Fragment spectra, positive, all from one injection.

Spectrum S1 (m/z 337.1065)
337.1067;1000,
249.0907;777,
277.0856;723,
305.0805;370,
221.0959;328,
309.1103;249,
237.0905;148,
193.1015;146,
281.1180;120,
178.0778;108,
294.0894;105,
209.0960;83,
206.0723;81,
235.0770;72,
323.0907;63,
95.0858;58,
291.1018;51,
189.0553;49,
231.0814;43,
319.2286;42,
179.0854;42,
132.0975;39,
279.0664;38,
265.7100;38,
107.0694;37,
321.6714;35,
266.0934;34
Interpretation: Peaks explained: 305.0805 C19H13O4+, 277.0856 C18H13O3+, 249.0907 C17H13O2+, 237.0905 C16H13O2+, 221.0959 C16H13O+, 193.1015 C15H13+. Ion formula probably C20H17O5+. RT = 338 s

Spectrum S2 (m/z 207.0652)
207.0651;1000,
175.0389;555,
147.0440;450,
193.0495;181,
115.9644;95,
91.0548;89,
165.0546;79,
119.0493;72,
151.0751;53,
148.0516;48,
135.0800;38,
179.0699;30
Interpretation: Fragments: 193.0495 C10H9O4+, 175.0389 C10H7O3+, 165.0546 C9H9O3+, 147.0440 C9H7O2+, 119.0493 C8H7O+, 91.0548 C7H7+. Ion formula C11H11O4+; adduct and structure open. RT = 339 s

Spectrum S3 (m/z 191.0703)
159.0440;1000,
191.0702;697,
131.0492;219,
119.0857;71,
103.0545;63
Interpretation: Fragment formulas: 159.0440 C10H7O2+, 131.0492 C9H7O+, 119.0857 C9H11+, 103.0545 C8H7+. Level 3: related to the [M+H-H2O]+ ion of Sinapyl alcohol, COc1cc(C=CCO)cc(OC)c1O, with -H2 (-2.0157 Da). That gives C11H11O3+. The formula is firmer than the structure. RT = 340 s

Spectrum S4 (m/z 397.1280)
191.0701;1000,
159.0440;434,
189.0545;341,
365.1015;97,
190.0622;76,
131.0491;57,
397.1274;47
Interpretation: Assigned ions: 365.1015 C21H17O6+, 191.0701 C11H11O3+, 189.0545 C11H9O3+, 159.0440 C10H7O2+, 131.0491 C9H7O+. Ion formula C22H21O7+; adduct and structure open. RT = 340 s

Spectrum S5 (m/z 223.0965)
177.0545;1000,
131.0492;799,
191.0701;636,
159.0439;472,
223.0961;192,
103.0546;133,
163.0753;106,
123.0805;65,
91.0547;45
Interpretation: Main product ions: 191.0701 C11H11O3+, 177.0545 C10H9O3+, 131.0492 C9H7O+. Ion formula C12H15O4+; adduct and structure open. RT = 342 s

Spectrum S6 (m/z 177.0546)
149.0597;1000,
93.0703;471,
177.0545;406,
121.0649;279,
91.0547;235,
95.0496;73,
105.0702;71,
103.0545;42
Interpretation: Fragments: 149.0597 C9H9O2+, 121.0649 C8H9O+, 93.0703 C7H9+, 91.0547 C7H7+. Ion formula C10H9O3+; adduct and structure open. Class: Benzofurans. RT = 343 s

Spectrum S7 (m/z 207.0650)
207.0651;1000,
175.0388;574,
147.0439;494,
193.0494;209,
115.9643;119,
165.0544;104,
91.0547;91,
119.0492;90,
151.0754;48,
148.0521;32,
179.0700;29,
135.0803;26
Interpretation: Fragment formulas: 193.0494 C10H9O4+, 175.0388 C10H7O3+, 165.0544 C9H9O3+, 147.0439 C9H7O2+, 119.0492 C8H7O+, 91.0547 C7H7+. Ion formula C11H11O4+; adduct and structure open. RT = 344 s

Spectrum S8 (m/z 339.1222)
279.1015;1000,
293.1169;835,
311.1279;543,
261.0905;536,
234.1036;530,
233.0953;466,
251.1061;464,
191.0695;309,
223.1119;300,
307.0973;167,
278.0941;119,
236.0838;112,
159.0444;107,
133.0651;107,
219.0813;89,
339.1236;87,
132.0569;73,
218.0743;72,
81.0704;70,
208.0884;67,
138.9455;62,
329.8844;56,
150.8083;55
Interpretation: Fragment formulas: 311.1279 C19H19O4+, 293.1169 C19H17O3+, 279.1015 C18H15O3+. Ion formula C20H19O5+; adduct and structure open. RT = 345 s.
Ranked candidates for C20H18O5 [M+H]+: Methyl tanshinonate, COC(=O)C1(C)CCCc2c1ccc1c2C(=O)C(=O)c2c(C)coc2-1: 0.26; methyl 2-benzyl-4-methoxy-5-oxo-3-phenylfuran-2-carboxylate, COC(=O)C1(Cc2ccccc2)OC(=O)C(OC)=C1c1ccccc1: 0.05; COC(=O)C1(c2ccc(C)cc2)OC(=O)C=C1c1ccc(OC)cc1: 0.04; other: 0.65

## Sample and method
Source: Stachytarpheta cayennensis
Instrument: Q Exactive
Latitude and longitude as deposited: 21.59 N, 157.96 W
Method: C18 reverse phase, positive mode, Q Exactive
Extract: methanol-water (4:1)
Material: plant
Project: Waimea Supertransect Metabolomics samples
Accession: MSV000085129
